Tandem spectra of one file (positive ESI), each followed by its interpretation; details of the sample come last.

{"title": 1, "precursor_charge": "1+", "parent_mz": 634.6134, "mz": [237.0810,250.2523,262.2515,264.2678,280.2623,313.2710,341.3009,579.5364,586.5912,598.5900,616.1769,616.6003,634.6176], "i": [30,63,420,74,62,34,39,79,30,89,65,999,265], "ion": ["","C17H32N+","","C18H34N+","C18H34NO+","","","","","C41H76NO+","","C41H78NO2+","C41H80NO3+ (precursor)"]}
ID: Likely formula C41H79NO3 ([M+H]+, ion C41H80NO3+). (p = 0.98). Retention 496 s.

{"title": 2, "precursor_charge": "1+", "parent_mz": 706.5947, "mz": [59.0640,263.2365,265.2528,407.3151,409.3306,601.5168,689.5695,706.5963], "i": [31,42,22,661,587,732,120,999], "ion": ["","C18H31O+","","C25H43O4+","C25H45O4+","C39H69O4+","C43H77O6+","C43H80NO6+ (precursor)"]}
ID: Composition C43H80NO6+; not identified further. Likely class: Glycerolipids. (p = 1.00). Retention 513 s.

{"title": 3, "precursor_charge": "1+", "parent_mz": 626.5692, "mz": [313.2730,325.2721,327.2882,339.2884,341.3044,353.3044,591.5331,609.5454,626.5700], "i": [96,53,467,455,53,81,999,77,420], "ion": ["C19H37O3+","","C20H39O3+","C21H39O3+","C21H41O3+","C22H41O3+","C38H71O4+","C38H73O5+","C38H76NO5+ (precursor)"]}
ID: DG 17:0_18:1, C38H72O5, [M+NH4]+; diacylglycerol by its class-specific fragments. Retention 491 s.

{"title": 4, "precursor_charge": "1+", "parent_mz": 622.5369, "mz": [285.2423,311.2577,313.2735,337.2719,339.2900,549.4865,549.5388,567.5001,584.5221,587.5027,605.5193,622.5341], "i": [141,321,401,44,157,999,60,35,226,84,33,60], "ion": ["C17H33O3+","C19H35O3+","C19H37O3+","","C21H39O3+","C35H65O4+","","","C35H70NO5+","C38H67O4+","","C38H72NO5+ (precursor)"]}
ID: Composition C38H72NO5+; not identified further. Likely class: Glycerolipids. (p = 0.95). Retention 447 s.

{"title": 5, "precursor_charge": "1+", "parent_mz": 600.5708, "mz": [264.2690,265.2510,278.2878,282.2752,299.2570,301.2683,313.2753,325.2737,327.2933,339.2910,341.2932,429.3702,544.5444,562.5551,563.5037,563.7418,565.5004,580.5038,580.5543,581.5138,598.5403,600.5721], "i": [331,32,31,45,595,40,134,135,70,519,33,455,48,632,999,31,73,31,211,36,380,188], "ion": ["C18H34N+","","","","","","C22H35N+•","","","","","","C37H70NO+","C37H72NO2+","","","","","","","","C40H74NO2+ (precursor)"]}
ID: Fragments are those of a ceramide. Mass fits Cer 18:1;O2/22:2, C40H75NO3, as [M+H-H2O]+. Retention 459 s.

{"title": 6, "precursor_charge": "1+", "parent_mz": 604.6012, "mz": [252.2681,264.2687,282.2786,313.2742,563.5396,574.5912,581.5450,586.5912,604.5997], "i": [41,411,66,34,107,25,25,93,999], "ion": ["C17H34N+","C18H34N+","C18H36NO+","","","C39H76NO+","","C40H76NO+","C40H78NO2+ (precursor)"]}
ID: Composition C40H78NO2+; not identified further. Likely class: Sphingolipids. (p = 1.00). Retention 506 s.

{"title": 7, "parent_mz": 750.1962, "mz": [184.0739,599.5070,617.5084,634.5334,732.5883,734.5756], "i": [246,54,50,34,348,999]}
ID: Unassigned. Retention 437 s.

{"title": 8, "precursor_charge": "1+", "parent_mz": 812.6945, "mz": [264.2681,614.6210,632.6314,650.6423,794.6846,796.6886,812.6929], "i": [218,121,430,66,999,143,555], "ion": ["C18H34N+","C42H80NO+","C42H82NO2+","C42H84NO3+","C48H92NO7+","","C48H94NO8+ (precursor)"]}
ID: Likely formula C48H93NO8 ([M+H]+, ion C48H94NO8+). Likely class: Sphingolipids. (p = 1.00). Retention 502 s.

{"title": 9, "precursor_charge": "1+", "parent_mz": 654.5646, "mz": [264.2687,265.2516,355.2838,381.2995,383.3148,409.3302,549.4860,577.5175,614.6224,632.6338,650.6432,654.5643], "i": [55,22,339,554,94,81,198,264,18,163,25,999], "ion": ["C18H34N+","","C21H39O4+","C23H41O4+","C23H43O4+","C25H45O4+","C35H65O4+","C37H69O4+","","","","C39H76NO6+ (precursor)"]}
ID: Composition C39H76NO6+; not identified further. Likely class: Glycerolipids. (p = 0.99). Retention 501 s.

{"title": 10, "precursor_charge": "1+", "parent_mz": 646.6115, "mz": [262.2529,264.2683,280.2627,610.5911,628.6007,629.5526,629.6033,646.6114], "i": [265,154,41,105,999,251,157,251], "ion": ["C18H32N+","C18H34N+","C18H34NO+","C42H76NO+","C42H78NO2+","","","C42H80NO3+ (precursor)"]}
ID: Composition C42H80NO3+; not identified further. Likely class: Sphingolipids. (p = 0.99). Retention 486 s.

{"title": 11, "precursor_charge": "1+", "parent_mz": 778.5742, "mz": [294.3156,307.3002,387.2887,392.2919,510.2969,637.5532,756.5671,760.5605,778.5712], "i": [22,27,706,350,60,241,31,35,999], "ion": ["","","C25H39O3+","C20H43NO4P+","C27H45NO6P+","","","C45H79NO6P+","C45H81NO7P+ (precursor)"]}
ID: Composition C45H81NO7P+; not identified further. Likely class: Glycerophospholipids. (p = 1.00). Retention 441 s.

{"title": 12, "precursor_charge": "1+", "parent_mz": 628.5492, "mz": [239.2362,355.2839,383.3147,523.4706,551.5010,628.5485], "i": [34,926,266,313,256,999], "ion": ["","C21H39O4+","C23H43O4+","C33H63O4+","C35H67O4+","C37H74NO6+ (precursor)"]}
ID: Likely formula C37H70O6 ([M+NH4]+, ion C37H74NO6+). Likely class: Glycerolipids. (p = 1.00). Retention 499 s.

{"title": 13, "precursor_charge": "1+", "parent_mz": 796.5826, "mz": [184.0734,385.2750,605.5482,655.5644,776.6146], "i": [136,55,74,999,342], "ion": ["C5H15NO4P+","C25H37O3+","C39H73O4+","C43H75O4+",""]}
ID: Composition C45H83NO8P+; not identified further. Likely class: Glycerophospholipids. (p = 0.99). Retention 445 s.

{"title": 14, "precursor_charge": "1+", "parent_mz": 864.6464, "mz": [184.0729,772.5821,772.6118,794.6072,799.6650,802.6304,806.5661,830.6290,852.5939,852.6462,864.6448], "i": [165,6,5,13,14,164,14,106,39,104,999], "ion": ["C5H15NO4P+","","","C46H85NO7P+","","","C46H81NO8P+","","","","C50H91NO8P+ (precursor)"]}
ID: PC 42:5, C50H90NO8P, [M+H]+; phosphatidylcholine by its class-specific fragments. Retention 453 s.

{"title": 15, "precursor_charge": "1+", "parent_mz": 818.6643, "mz": [184.0725,185.0751,186.0766,630.6161,706.6810,760.5791], "i": [857,123,33,53,999,66], "ion": ["C5H15NO4P+","","","C42H80NO2+","",""]}
ID: [M+H]+ of PC 38:0, C46H92NO8P (rule-based lipid annotation). Retention 505 s.

{"title": 16, "precursor_charge": "1+", "parent_mz": 828.6896, "mz": [264.2684,618.6177,630.6177,632.6331,648.6281,666.6377,810.6801,828.6917], "i": [124,64,329,39,416,47,999,453], "ion": ["C18H34N+","C41H80NO2+","C42H80NO2+","","C42H82NO3+","C42H84NO4+","C48H92NO8+","C48H94NO9+ (precursor)"]}
ID: Likely formula C48H93NO9 ([M+H]+, ion C48H94NO9+). Likely class: Sphingolipids. (p = 1.00). Retention 491 s.

{"title": 17, "precursor_charge": "1+", "parent_mz": 666.6004, "mz": [262.2525,264.2692,282.2809,339.2897,341.3044,365.3042,367.3206,612.6063,630.6163,631.5641,648.6235,649.5740,666.6027], "i": [64,408,53,322,80,77,318,105,593,999,130,96,590], "ion": ["C18H32N+","C18H34N+","","C21H39O3+","C21H41O3+","C23H41O3+","C23H43O3+","","","C41H75O4+","","C41H77O5+","C41H80NO5+ (precursor)"]}
ID: Composition C41H80NO5+; not identified further. Likely class: Glycerolipids. (p = 0.99). Retention 509 s.

{"title": 18, "precursor_charge": "1+", "parent_mz": 662.5700, "mz": [271.2408,289.2515,313.2741,335.2568,337.2736,339.2892,363.2890,365.3047,367.3197,589.5185,627.5310,645.5427,662.5695], "i": [33,99,40,46,102,546,410,92,53,60,837,999,952], "ion": ["","C20H33O+","C19H37O3+","C21H35O3+","C21H37O3+","C21H39O3+","C23H39O3+","C23H41O3+","C23H43O3+","C38H69O4+","","C41H73O5+","C41H76NO5+ (precursor)"]}
ID: Level 3: DG 18:1_20:3 | C41H72O5 | [M+NH4]+. Retention 469 s.

{"title": 19, "precursor_charge": "1+", "parent_mz": 732.5858, "mz": [184.0732,263.2376,335.2578,337.2737,339.2881,591.5604,599.5011,617.5101,634.5349,732.5880], "i": [314,21,30,491,48,22,434,315,256,999], "ion": ["C5H15NO4P+","C18H31O+","C21H35O3+","C21H37O3+","C21H39O3+","","C39H67O4+","","C39H73NO3P+","C41H83NO7P+ (precursor)"]}
ID: [M+H]+ of PC O-33:1, C41H82NO7P (rule-based lipid annotation). Retention 436 s.

{"title": 20, "precursor_charge": "1+", "parent_mz": 590.5876, "mz": [250.2522,252.2718,264.2671,282.2630,282.2798,573.5264,590.5851], "i": [238,53,343,33,44,63,999], "ion": ["C17H32N+","","","","C18H36NO+","","C39H76NO2+ (precursor)"]}
ID: Formula only (level 4): ion C39H76NO2+; adduct uncertain. Retention 493 s.

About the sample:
Sample origin: Rattus norvegicus
Preparation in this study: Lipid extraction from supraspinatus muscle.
Setting: left shoulder
Time: 10 days after surgery
Material: supraspinatus muscle
Health: rotator cuff tear
Title: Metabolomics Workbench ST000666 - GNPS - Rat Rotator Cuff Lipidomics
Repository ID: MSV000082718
